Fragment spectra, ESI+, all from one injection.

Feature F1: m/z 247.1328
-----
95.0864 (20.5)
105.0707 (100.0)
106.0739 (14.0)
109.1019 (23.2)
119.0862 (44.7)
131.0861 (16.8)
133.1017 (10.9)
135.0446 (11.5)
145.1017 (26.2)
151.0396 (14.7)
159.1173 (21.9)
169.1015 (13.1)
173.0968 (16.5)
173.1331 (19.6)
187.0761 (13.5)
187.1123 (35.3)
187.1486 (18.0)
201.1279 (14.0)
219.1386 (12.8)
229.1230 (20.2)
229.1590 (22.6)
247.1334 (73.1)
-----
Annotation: Composition C15H19O3+; not identified further. It comes off at 10.1 min.
Annotated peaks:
  95.0864: C7H11+
  105.0707: C8H9+
  109.1019: C8H13+
  119.0862: C9H11+
  131.0861: C10H11+
  135.0446: C8H7O2+
  151.0396: C8H7O3+ loss of C7H12
  159.1173: C12H15+ loss of C3H4O3
  169.1015: C13H13+ loss of C2H6O3
  173.0968: C12H13O+ loss of C3H6O2
  173.1331: C13H17+ loss of C2H2O3
  187.0761: C12H11O2+ loss of C3H8O
  187.1123: C13H15O+ loss of C2H4O2
  201.1279: C14H17O+ loss of CH2O2
  219.1386: C14H19O2+ loss of CO
  229.1230: C15H17O2+ loss of H2O
  247.1334: C15H19O3+ precursor

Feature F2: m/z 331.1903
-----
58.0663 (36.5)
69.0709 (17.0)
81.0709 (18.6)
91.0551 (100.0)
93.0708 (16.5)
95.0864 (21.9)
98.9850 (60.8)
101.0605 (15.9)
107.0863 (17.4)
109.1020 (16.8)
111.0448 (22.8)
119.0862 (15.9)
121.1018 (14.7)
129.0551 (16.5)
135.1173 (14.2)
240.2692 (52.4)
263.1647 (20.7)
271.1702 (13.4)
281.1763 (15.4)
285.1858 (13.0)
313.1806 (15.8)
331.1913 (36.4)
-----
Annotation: Composition C20H27O4+; not identified further. It comes off at 10.1 min.
Annotated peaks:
  69.0709: C5H9+
  81.0709: C6H9+
  91.0551: C7H7+
  93.0708: C7H9+
  95.0864: C7H11+
  101.0605: C5H9O2+
  107.0863: C8H11+
  109.1020: C8H13+
  111.0448: C6H7O2+
  119.0862: C9H11+
  129.0551: C6H9O3+
  135.1173: C10H15+
  263.1647: C16H23O3+ loss of C4H4O
  271.1702: C18H23O2+ loss of C2H4O2
  281.1763: C16H25O4+ loss of C4H2
  285.1858: C19H25O2+ loss of CH2O2
  313.1806: C20H25O3+ loss of H2O
  331.1913: C20H27O4+ precursor

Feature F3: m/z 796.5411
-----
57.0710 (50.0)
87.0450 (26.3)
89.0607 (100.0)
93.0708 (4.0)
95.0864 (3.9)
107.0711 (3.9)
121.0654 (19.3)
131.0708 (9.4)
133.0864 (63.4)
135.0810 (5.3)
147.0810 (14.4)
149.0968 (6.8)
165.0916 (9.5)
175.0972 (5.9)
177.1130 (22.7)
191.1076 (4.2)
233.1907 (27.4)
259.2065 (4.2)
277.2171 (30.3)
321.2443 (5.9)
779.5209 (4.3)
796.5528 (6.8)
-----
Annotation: C40H78NO14+; most likely C40H74O14 as [M+NH4]+. No structure assigned. Class: Benzene and substituted derivatives. It comes off at 10.2 min.
Candidates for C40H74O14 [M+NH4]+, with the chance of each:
  Triton X-100.13, CC(C)(C)CC(C)(C)c1ccc(OCCOCCOCCOCCOCCOCCOCCOCCOCCOCCOCCOCCOCCO)cc1: 48%
  CCCCCCCCc1ccc(OCCOCCOCCOCCOCCOCCOCCOCCOCCOCCOCCOCCOCCO)cc1: 15%
  not listed: 37%
Annotated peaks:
  57.0710: C4H9+
  87.0450: C4H7O2+
  89.0607: C4H9O2+
  121.0654: C8H9O+
  131.0708: C6H11O3+
  147.0810: C10H11O+
  149.0968: C10H13O+
  165.0916: C10H13O2+
  175.0972: C8H15O4+
  177.1130: C8H17O4+
  191.1076: C12H15O2+
  233.1907: C16H25O+
  259.2065: C18H27O+
  277.2171: C18H29O2+
  321.2443: C20H33O3+
  779.5209: C40H75O14+ loss of NH3
  796.5528: C40H78NO14+ precursor

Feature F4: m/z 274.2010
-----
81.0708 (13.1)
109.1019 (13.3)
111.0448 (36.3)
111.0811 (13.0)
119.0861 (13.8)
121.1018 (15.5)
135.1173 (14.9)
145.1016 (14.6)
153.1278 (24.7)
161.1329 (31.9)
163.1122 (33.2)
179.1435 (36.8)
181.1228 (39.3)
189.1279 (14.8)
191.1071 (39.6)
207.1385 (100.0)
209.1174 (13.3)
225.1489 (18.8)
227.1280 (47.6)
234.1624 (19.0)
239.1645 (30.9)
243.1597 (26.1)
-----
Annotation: C14H28NO4+; most likely C14H24O4 as [M+NH4]+. No structure assigned. It comes off at 10.2 min.
Annotated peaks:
  81.0708: C6H9+
  109.1019: C8H13+
  111.0448: C6H7O2+
  111.0811: C7H11O+
  119.0861: C9H11+
  135.1173: C10H15+
  153.1278: C10H17O+
  161.1329: C12H17+
  163.1122: C11H15O+
  179.1435: C12H19O+ loss of C2H9NO3
  181.1228: C11H17O2+ loss of C3H11NO2
  189.1279: C13H17O+ loss of CH11NO3
  207.1385: C13H19O2+ loss of CH9NO2
  225.1489: C13H21O3+ loss of CH7NO
  239.1645: C14H23O3+ loss of H2O + NH3
  243.1597: C13H23O4+ loss of CH5N

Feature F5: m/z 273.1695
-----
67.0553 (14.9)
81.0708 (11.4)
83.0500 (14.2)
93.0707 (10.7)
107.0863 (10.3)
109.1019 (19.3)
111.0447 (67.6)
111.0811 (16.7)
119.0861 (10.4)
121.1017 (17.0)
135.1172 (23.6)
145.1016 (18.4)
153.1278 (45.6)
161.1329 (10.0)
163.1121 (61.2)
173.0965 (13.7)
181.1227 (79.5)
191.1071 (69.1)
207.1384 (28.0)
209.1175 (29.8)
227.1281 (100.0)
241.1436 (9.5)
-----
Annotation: C14H25O5+; most likely C14H24O5 as [M+H]+. No structure assigned. It comes off at 10.3 min.
Annotated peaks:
  67.0553: C5H7+
  81.0708: C6H9+
  83.0500: C5H7O+
  93.0707: C7H9+
  107.0863: C8H11+
  109.1019: C8H13+
  111.0447: C6H7O2+
  111.0811: C7H11O+
  119.0861: C9H11+
  135.1172: C10H15+
  153.1278: C10H17O+
  161.1329: C12H17+
  163.1121: C11H15O+
  173.0965: C12H13O+
  181.1227: C11H17O2+ loss of C3H8O3
  191.1071: C12H15O2+ loss of C2H10O3
  207.1384: C13H19O2+ loss of CH6O3
  209.1175: C12H17O3+ loss of C2H8O2
  227.1281: C12H19O4+ loss of C2H6O
  241.1436: C13H21O4+ loss of CH4O

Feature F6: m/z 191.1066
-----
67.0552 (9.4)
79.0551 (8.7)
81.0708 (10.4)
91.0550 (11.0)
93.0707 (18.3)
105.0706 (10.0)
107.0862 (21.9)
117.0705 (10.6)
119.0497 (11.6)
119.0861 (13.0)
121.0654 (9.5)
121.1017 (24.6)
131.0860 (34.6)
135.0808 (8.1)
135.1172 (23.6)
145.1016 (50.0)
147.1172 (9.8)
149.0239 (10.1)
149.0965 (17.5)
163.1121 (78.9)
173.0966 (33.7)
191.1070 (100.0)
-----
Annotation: Composition C12H15O2+; not identified further. It comes off at 10.3 min.
Annotated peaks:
  67.0552: C5H7+
  79.0551: C6H7+
  81.0708: C6H9+
  91.0550: C7H7+
  93.0707: C7H9+ loss of C5H6O2
  105.0706: C8H9+ loss of C4H6O2
  107.0862: C8H11+ loss of C4H4O2
  117.0705: C9H9+ loss of C3H6O2
  119.0497: C8H7O+ loss of C4H8O
  119.0861: C9H11+ loss of C3H4O2
  121.0654: C8H9O+ loss of C4H6O
  131.0860: C10H11+ loss of C2H4O2
  135.1172: C10H15+ loss of C2O2
  147.1172: C11H15+ loss of CO2
  149.0965: C10H13O+ loss of C2H2O
  163.1121: C11H15O+ loss of CO
  173.0966: C12H13O+ loss of H2O
  191.1070: C12H15O2+ precursor

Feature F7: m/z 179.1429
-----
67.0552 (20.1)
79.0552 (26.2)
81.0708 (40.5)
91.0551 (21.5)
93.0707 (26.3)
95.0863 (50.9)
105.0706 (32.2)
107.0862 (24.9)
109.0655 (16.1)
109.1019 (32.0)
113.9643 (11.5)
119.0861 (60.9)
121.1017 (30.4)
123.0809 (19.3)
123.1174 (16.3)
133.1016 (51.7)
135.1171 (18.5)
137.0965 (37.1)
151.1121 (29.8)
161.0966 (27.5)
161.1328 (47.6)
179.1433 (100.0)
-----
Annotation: Precursor ion composition C12H19O+; no structure assigned. Possibly an in-source product of F4. It comes off at 10.3 min.
Annotated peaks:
  67.0552: C5H7+
  79.0552: C6H7+
  81.0708: C6H9+ loss of C6H10O
  91.0551: C7H7+ loss of C5H12O
  93.0707: C7H9+ loss of C5H10O
  95.0863: C7H11+ loss of C5H8O
  105.0706: C8H9+ loss of C4H10O
  107.0862: C8H11+ loss of C4H8O
  109.0655: C7H9O+ loss of C5H10
  109.1019: C8H13+ loss of C4H6O
  119.0861: C9H11+ loss of C3H8O
  123.1174: C9H15+ loss of C3H4O
  135.1171: C10H15+ loss of C2H4O
  137.0965: C9H13O+ loss of C3H6
  151.1121: C10H15O+ loss of C2H4
  161.1328: C12H17+ loss of H2O
  179.1433: C12H19O+ precursor

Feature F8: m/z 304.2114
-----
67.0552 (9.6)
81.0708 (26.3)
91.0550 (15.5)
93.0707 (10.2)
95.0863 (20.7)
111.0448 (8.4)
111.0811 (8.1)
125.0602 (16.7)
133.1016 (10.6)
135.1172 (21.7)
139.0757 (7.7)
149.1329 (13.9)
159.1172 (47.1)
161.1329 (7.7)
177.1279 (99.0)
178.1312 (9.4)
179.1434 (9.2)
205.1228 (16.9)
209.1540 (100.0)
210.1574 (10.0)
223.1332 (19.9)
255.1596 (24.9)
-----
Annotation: C15H30NO5+; most likely C15H26O5 as [M+NH4]+. No structure assigned. It comes off at 10.3 min.
Annotated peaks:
  67.0552: C5H7+
  81.0708: C6H9+
  91.0550: C7H7+
  93.0707: C7H9+
  95.0863: C7H11+
  111.0448: C6H7O2+
  111.0811: C7H11O+
  125.0602: C7H9O2+
  135.1172: C10H15+
  139.0757: C8H11O2+
  149.1329: C11H17+
  159.1172: C12H15+
  161.1329: C12H17+
  177.1279: C12H17O+
  179.1434: C12H19O+
  205.1228: C13H17O2+ loss of C2H13NO3
  209.1540: C13H21O2+ loss of C2H9NO3
  223.1332: C13H19O3+ loss of C2H11NO2
  255.1596: C14H23O4+ loss of CH7NO

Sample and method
Listed for the study as a whole: Synechococcus, environmental samples
Acquired on: Q Exactive
Method: Pos mode, MS2
Material: marine DOM
Dataset: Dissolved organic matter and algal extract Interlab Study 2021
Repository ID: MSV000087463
